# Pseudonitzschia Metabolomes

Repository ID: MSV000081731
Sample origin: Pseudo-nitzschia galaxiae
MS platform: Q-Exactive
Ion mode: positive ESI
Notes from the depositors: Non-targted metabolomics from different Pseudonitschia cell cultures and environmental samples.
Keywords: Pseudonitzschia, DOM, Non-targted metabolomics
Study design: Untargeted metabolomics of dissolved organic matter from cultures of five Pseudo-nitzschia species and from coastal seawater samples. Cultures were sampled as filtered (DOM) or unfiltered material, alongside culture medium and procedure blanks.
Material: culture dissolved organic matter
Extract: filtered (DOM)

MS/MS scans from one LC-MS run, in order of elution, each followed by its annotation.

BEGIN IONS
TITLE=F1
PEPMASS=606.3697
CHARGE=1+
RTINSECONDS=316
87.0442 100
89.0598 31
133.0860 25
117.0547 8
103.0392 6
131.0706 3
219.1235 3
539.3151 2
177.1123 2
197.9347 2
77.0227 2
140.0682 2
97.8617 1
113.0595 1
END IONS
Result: C26H56NO14+; most likely C26H52O14 as [M+NH4]+. No structure assigned. Class: Carboxylic acids and derivatives.
Candidates for C26H52O14 [M+NH4]+, with the chance of each: CC(=O)OCCOCCOCCOCCOCCOCCOCCOCCOCCOCCOCCOCCO (in silico) 0.23 | none of these 0.77

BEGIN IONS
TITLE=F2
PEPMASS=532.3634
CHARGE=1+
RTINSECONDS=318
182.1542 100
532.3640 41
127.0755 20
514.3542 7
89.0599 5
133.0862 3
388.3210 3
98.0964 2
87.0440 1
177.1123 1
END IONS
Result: Best ion formula, uncertain: C31H50NO6+.

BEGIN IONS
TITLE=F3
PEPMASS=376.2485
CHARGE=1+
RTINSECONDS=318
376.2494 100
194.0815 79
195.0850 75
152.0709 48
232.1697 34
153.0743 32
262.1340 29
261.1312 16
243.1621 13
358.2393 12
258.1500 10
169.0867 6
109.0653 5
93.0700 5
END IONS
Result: The ion is C22H34NO4+.
Candidates for C22H33NO4 [M+H]+, with the chance of each: Stieleriacine B2, CCCCCCCCCCCC(=O)NC(=Cc1ccc(O)c(C)c1)C(=O)O 0.07 | 2-(dodecanoylamino)-3-(4-methoxyphenyl)prop-2-enoic acid, CCCCCCCCCCCC(=O)NC(=Cc1ccc(OC)cc1)C(=O)O 0.06 | none of these 0.87

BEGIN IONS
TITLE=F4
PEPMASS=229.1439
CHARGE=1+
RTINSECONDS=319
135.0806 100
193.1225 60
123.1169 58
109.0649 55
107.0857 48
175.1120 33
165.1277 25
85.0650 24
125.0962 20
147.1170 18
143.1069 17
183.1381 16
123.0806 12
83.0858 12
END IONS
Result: The ion is C12H21O4+.

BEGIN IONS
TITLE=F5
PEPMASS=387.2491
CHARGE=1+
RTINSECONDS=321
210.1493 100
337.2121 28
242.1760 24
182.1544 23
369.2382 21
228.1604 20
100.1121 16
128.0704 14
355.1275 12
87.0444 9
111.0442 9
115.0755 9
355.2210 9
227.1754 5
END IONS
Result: Main product ions: 337.2121 C18H29N2O4+, 242.1760 C13H24NO3+, 210.1493 C12H20NO2+, 182.1544 C11H20NO+. C19H35N2O6+; most likely C19H34N2O6 as [M+H]+. No structure assigned.

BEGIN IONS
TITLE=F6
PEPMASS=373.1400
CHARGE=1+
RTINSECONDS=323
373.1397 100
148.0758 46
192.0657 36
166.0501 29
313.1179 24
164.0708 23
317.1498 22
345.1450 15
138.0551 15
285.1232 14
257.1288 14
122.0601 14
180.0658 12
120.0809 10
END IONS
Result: Fragment formulas: 192.0657 C10H10NO3+, 166.0501 C8H8NO3+, 148.0758 C9H10NO+. Best ion formula, uncertain: C19H21N2O6+.

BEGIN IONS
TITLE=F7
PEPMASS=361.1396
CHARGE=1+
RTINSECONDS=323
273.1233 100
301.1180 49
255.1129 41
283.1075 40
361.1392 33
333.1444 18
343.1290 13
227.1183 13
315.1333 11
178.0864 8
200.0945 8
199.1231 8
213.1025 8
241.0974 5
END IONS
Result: C18H21N2O6+; most likely C18H20N2O6 as [M+H]+. No structure assigned.
Candidates for C18H20N2O6 [M+H]+, with the chance of each: CC1=C(CCC(=O)O)C(=Cc2[nH]c(C=O)c(C)c2CCC(=O)O)NC1=O (in silico) 0.09 | Cc1c(-c2[nH]c(C=O)c(CCC(=O)O)c2C)[nH]c(C=O)c1CCC(=O)O (in silico) 0.03 | Cc1c(C=O)[nH]c(-c2[nH]c(C=O)c(C)c2CCC(=O)O)c1CCC(=O)O (in silico) 0.03 | none of these 0.85

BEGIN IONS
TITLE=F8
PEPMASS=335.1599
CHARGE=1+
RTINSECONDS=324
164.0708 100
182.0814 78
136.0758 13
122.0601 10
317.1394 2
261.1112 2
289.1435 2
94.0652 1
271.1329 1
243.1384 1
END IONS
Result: Fragment formulas: 182.0814 C9H12NO3+, 164.0708 C9H10NO2+, 136.0758 C8H10NO+. The ion is C17H23N2O5+.
Candidates for C17H22N2O5 [M+H]+, with the chance of each: CC(=O)c1c(C)[nH]c(C(=O)N2CC3COCCC3(C(=O)O)C2)c1C 0.34 | none of these 0.66

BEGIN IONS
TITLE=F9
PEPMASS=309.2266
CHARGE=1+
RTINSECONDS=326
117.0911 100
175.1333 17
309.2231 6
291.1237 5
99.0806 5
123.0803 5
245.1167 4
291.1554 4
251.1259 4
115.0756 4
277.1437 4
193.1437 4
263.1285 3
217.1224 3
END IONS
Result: C15H33O6+; most likely C15H32O6 as [M+H]+. No structure assigned.

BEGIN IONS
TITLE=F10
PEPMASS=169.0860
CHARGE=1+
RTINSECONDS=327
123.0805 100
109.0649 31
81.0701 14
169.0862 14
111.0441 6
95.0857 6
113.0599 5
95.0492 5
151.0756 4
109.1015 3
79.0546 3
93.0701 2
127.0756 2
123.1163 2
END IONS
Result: Fragment formulas: 123.0805 C8H11O+, 111.0441 C6H7O2+, 109.0649 C7H9O+, 81.0701 C6H9+. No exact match. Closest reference: FA 9:2 ([M+H]+ 155.1067), shifted by +13.9793 (+O -H2). That gives C9H12O3 ([M+H]+). The formula is firmer than the structure.

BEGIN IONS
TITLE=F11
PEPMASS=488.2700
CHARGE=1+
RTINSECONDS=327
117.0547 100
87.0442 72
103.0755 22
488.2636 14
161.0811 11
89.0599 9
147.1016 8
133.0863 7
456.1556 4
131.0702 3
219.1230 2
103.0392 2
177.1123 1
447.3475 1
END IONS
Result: C20H42NO12+; most likely C20H38O12 as [M+NH4]+. No structure assigned. Class: Carboxylic acids and derivatives.
Candidates for C20H38O12 [M+NH4]+, with the chance of each: O=C(O)CCOCCOCCOCCOCCOCCOCCOCCOCCC(=O)O 0.30 | COC(=O)COCCOCCOCCOCCOCCOCCOCCOCC(=O)OC 0.30 | none of these 0.40

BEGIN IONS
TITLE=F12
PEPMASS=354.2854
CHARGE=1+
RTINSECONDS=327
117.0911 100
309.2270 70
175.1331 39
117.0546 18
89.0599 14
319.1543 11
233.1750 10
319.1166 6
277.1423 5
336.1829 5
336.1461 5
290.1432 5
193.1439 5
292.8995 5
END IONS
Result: Fragments: 309.2270 C15H33O6+, 175.1331 C9H19O3+, 117.0911 C6H13O2+. C17H40NO6+; most likely C17H36O6 as [M+NH4]+. No structure assigned. Class: Organooxygen compounds.
Candidates for C17H36O6 [M+NH4]+, with the chance of each: CCOCC(C)OCC(C)OCC(C)OCC(C)OCC(C)O 0.43 | CCOC(C)COC(C)COC(C)COC(C)COC(C)CO 0.11 | CCOCCCOCCCOCCCOCCCOCCCO (in silico) 0.03 | none of these 0.43

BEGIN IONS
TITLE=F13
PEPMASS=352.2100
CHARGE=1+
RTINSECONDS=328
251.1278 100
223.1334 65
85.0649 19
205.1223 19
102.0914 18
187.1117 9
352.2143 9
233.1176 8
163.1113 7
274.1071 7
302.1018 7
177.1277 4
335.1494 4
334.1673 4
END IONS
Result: The ion is C19H30NO5+.

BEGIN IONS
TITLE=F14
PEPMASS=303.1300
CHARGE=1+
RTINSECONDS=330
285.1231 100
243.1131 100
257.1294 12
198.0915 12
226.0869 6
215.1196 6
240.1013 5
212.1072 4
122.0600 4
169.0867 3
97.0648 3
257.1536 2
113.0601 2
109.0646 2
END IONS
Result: Not annotated.

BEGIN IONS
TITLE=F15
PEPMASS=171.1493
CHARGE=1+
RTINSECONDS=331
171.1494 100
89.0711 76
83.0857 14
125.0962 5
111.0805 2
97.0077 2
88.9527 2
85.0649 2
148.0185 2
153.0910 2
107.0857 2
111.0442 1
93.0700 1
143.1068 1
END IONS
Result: C9H19N2O+; most likely C9H18N2O as [M+H]+. No structure assigned.
Candidates for C9H18N2O [M+H]+, with the chance of each: 2-amino-N-cyclohexylpropanamide, CC(N)C(=O)NC1CCCCC1 0.08 | 2-(methylamino)-N-(1-methylcyclopentyl)acetamide, CNCC(=O)NC1(C)CCCC1 0.04 | 1-Cyclohexyl-3-ethylurea, CCNC(=O)NC1CCCCC1 0.04 | none of these 0.84

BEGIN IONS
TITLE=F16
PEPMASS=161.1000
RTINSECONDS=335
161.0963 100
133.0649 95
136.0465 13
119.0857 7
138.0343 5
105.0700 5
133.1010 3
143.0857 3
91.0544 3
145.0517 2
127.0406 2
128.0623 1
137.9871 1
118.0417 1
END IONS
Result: No confident match or formula.

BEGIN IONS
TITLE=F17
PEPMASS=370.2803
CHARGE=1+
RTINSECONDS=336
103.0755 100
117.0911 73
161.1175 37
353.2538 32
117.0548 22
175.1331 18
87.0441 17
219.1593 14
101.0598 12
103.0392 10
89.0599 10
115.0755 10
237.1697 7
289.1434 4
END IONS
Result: Main product ions: 353.2538 C17H37O7+, 161.1175 C8H17O3+, 117.0911 C6H13O2+, 103.0755 C5H11O2+. C17H40NO7+; most likely C17H36O7 as [M+NH4]+. No structure assigned. Class: Organooxygen compounds.
Candidates for C17H36O7 [M+NH4]+, with the chance of each: CC(O)COC(C)COC(C)COC(C)COC(C)COCCO (in silico) 0.07 | OCCCOCCCOCCCOCCCOCCOCCCO (in silico) 0.03 | none of these 0.90

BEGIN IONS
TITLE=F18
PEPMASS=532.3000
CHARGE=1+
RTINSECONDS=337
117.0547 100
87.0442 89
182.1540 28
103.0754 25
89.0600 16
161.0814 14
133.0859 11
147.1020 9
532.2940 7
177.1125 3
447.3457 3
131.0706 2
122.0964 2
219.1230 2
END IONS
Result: The ion is C22H46NO13+. Class: Carboxylic acids and derivatives.

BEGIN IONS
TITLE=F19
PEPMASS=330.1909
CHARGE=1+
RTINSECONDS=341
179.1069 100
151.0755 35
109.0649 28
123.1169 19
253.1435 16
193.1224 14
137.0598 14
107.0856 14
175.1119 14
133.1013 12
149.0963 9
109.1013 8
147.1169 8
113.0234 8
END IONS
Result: C16H28NO6+; most likely C16H24O6 as [M+NH4]+. No structure assigned.

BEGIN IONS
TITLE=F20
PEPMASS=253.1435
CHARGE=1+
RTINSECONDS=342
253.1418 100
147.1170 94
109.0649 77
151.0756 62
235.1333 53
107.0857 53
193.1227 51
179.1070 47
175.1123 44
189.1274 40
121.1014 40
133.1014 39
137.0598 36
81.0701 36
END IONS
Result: Not annotated.
